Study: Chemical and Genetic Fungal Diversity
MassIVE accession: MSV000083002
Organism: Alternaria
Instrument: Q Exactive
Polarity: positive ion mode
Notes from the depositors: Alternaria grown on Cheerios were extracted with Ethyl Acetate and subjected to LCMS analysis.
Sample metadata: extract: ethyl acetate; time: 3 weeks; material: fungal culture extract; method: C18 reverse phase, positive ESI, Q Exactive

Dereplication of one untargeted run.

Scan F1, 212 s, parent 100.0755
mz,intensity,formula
55.054,16,C4H7+
57.070,15,C4H9+
58.029,2,C2H4NO+
69.033,2,C4H5O+
72.081,1,C4H10N+
82.065,1,C5H8N+
83.049,16,C5H7O+
100.075,100,precursor
Result: The ion is C5H10NO+. Estimated probability 1.00.

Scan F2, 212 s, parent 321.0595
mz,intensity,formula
203.070,8,C12H11O3+
231.065,100,C13H11O4+
232.068,7,
257.044,33,C14H9O5+
259.059,13,C14H11O5+
275.055,11,C14H11O6+
277.070,8,C14H13O6+
303.049,94,C15H11O7+
304.052,9,
Result: Likely formula C15H12O8 ([M+H]+, ion C15H13O8+). Estimated probability 0.99.
Ranked candidates for C15H12O8 [M+H]+: alternarian acid, COc1cc(O)c(C(=O)O)c(-c2c(C)cc(C(=O)O)oc2=O)c1 30%; Alternatain B, COc1cc(O)c(C(=O)O)c(-c2cc(=O)oc(C(=O)O)c2C)c1 7%; COc1cc(O)c(C(=O)O)c(-c2c(C)cc(=O)oc2C(=O)O)c1 4%; COc1cc(O)cc(-c2c(C)cc(C(=O)O)oc2=O)c1C(=O)O 4%; COc1cc(O)c2c(=O)oc(C(=O)O)c(C(C)=CC(=O)O)c2c1 3%; not listed 52%

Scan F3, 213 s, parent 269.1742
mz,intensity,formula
69.033,12,C4H5O+
81.070,4,
83.049,4,
93.070,4,
95.085,3,
101.059,3,
105.070,3,
107.085,4,C8H11+
109.065,4,
111.080,13,C7H11O+
119.085,7,C9H11+
121.101,4,C9H13+
123.080,12,C8H11O+
133.101,6,C10H13+
137.096,11,C9H13O+
141.091,3,
147.116,14,C11H15+
151.111,62,C10H15O+
152.115,3,
163.072,3,
163.111,6,C11H15O+
165.127,6,C11H17O+
167.106,3,
175.111,10,C12H15O+
177.088,3,
179.106,100,C11H15O2+
180.110,6,
181.122,10,C11H17O2+
193.122,10,C12H17O2+
197.117,7,C11H17O3+
213.054,7,
233.153,13,C15H21O2+
251.164,20,C15H23O3+
269.174,33,precursor
Result: The ion is C15H25O4+. Estimated probability 1.00.
